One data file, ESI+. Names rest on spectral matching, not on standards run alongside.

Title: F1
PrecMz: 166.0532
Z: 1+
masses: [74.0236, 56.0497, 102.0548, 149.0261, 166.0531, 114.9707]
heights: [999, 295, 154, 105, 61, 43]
[M+H]+, C5H11NO3S, CS(=O)CCC(N)C(=O)O, Methionine sulfoxide [level 2]. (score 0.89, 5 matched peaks).
Peak formulas, by exact mass: 56.0497 C3H6N+; 74.0236 C2H4NO2+; 102.0548 C4H8NO2+ (piece *CCC(N)C(=O)O); 149.0261 C5H9O3S+; 166.0531 C5H12NO3S+ (precursor)

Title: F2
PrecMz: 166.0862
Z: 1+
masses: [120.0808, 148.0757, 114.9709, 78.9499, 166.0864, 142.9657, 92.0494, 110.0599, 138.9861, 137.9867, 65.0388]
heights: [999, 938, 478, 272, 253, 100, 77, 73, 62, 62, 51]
Likely formula C9H11NO2 ([M+H]+, ion C9H12NO2+).
Peak formulas, by exact mass: 65.0388 C5H5+; 92.0494 C6H6N+; 110.0599 C6H8NO+; 120.0808 C8H10N+; 148.0757 C9H10NO+; 166.0864 C9H12NO2+ (precursor)
Structure candidates for C9H11NO2 [M+H]+, most likely first: 0.13 Atrolactamide, CC(O)(C(N)=O)c1ccccc1; 0.03 2-methyl-3-pyridin-2-ylpropanoic acid, CC(Cc1ccccn1)C(=O)O; 0.84 something else

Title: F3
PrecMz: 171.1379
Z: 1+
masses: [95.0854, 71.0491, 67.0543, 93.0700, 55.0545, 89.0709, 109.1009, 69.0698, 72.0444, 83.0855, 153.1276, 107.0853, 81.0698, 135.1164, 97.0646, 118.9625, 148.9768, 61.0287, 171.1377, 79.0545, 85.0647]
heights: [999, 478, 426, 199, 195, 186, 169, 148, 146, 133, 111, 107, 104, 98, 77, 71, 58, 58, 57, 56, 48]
Ion formula C10H19O2+; adduct and structure open.
Peak formulas, by exact mass: 55.0545 C4H7+; 61.0287 C2H5O2+; 67.0543 C5H7+; 69.0698 C5H9+; 71.0491 C4H7O+; 79.0545 C6H7+; 81.0698 C6H9+; 83.0855 C6H11+; 85.0647 C5H9O+; 93.0700 C7H9+; 95.0854 C7H11+; 97.0646 C6H9O+; 107.0853 C8H11+; 109.1009 C8H13+; 135.1164 C10H15+; 153.1276 C10H17O+; 171.1377 C10H19O2+ (precursor)

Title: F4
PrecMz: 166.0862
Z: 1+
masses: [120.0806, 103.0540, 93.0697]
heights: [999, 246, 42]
[M+H]+, C9H11NO2, NC(Cc1ccccc1)C(=O)O, Phenylalanine [level 2].
Peak formulas, by exact mass: 93.0697 C7H9+; 103.0540 C8H7+; 120.0806 C8H10N+

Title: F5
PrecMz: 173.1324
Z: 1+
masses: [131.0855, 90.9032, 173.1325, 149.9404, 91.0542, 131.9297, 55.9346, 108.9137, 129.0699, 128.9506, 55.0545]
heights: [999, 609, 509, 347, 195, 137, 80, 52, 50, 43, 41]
Ion formula C13H17+; adduct and structure open.
Peak formulas, by exact mass: 55.0545 C4H7+; 91.0542 C7H7+; 129.0699 C10H9+; 131.0855 C10H11+; 173.1325 C13H17+ (precursor)
Structure candidates for C13H18O [M+H-H2O]+, most likely first: 0.09 4,6,7-trimethyl-1,2,3,4-tetrahydronaphthalen-1-ol, Cc1cc2c(cc1C)C(O)CCC2C; 0.04 2,2,4,7-tetramethyl-1,3-dihydroinden-1-ol, Cc1ccc(C)c2c1CC(C)(C)C2O; 0.87 something else

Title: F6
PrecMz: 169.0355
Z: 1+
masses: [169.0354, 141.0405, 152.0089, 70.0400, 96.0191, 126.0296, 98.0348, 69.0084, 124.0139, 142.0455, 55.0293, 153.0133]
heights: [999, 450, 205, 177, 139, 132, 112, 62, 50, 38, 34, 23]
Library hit: Uric acid; C5H4N4O3; [M+H]+; O=c1[nH]c(=O)c2[nH]c(=O)[nH]c2[nH]1. Isomers are not excluded. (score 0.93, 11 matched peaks).
Peak formulas, by exact mass: 55.0293 C2H3N2+; 69.0084 C2HN2O+; 96.0191 C3H2N3O+; 98.0348 C3H4N3O+; 124.0139 C4H2N3O2+; 126.0296 C4H4N3O2+; 141.0405 C4H5N4O2+; 169.0354 C5H5N4O3+ (precursor)

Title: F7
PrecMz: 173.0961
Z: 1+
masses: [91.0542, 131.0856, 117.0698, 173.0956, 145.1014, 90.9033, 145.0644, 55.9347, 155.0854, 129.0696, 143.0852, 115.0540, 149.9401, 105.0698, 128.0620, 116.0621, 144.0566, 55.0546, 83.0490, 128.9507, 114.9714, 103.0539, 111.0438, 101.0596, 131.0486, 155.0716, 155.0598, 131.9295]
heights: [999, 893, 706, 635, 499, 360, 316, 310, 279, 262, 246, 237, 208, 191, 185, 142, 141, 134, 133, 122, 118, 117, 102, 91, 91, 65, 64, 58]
Ion formula C12H13O+; adduct and structure open.
Peak formulas, by exact mass: 55.0546 C4H7+; 83.0490 C5H7O+; 91.0542 C7H7+; 103.0539 C8H7+; 105.0698 C8H9+; 115.0540 C9H7+; 116.0621 C9H8+•; 117.0698 C9H9+; 128.0620 C10H8+•; 129.0696 C10H9+; 131.0486 C9H7O+; 131.0856 C10H11+; 143.0852 C11H11+; 144.0566 C10H8O+•; 145.0644 C10H9O+; 145.1014 C11H13+; 155.0854 C12H11+; 173.0956 C12H13O+ (precursor)

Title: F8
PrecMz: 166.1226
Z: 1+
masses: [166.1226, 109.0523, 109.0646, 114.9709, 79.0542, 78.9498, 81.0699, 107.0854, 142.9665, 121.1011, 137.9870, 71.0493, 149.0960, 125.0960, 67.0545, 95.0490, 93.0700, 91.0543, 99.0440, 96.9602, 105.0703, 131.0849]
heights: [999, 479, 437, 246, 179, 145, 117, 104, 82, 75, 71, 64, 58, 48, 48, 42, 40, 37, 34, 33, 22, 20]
Ion formula C10H16NO+; adduct and structure open.
Peak formulas, by exact mass: 67.0545 C5H7+; 71.0493 C4H7O+; 79.0542 C6H7+; 81.0699 C6H9+; 91.0543 C7H7+; 93.0700 C7H9+; 95.0490 C6H7O+; 105.0703 C8H9+; 107.0854 C8H11+; 109.0523 C6H7NO+•; 109.0646 C7H9O+; 121.1011 C9H13+; 125.0960 C8H13O+; 131.0849 C10H11+; 149.0960 C10H13O+; 166.1226 C10H16NO+ (precursor)
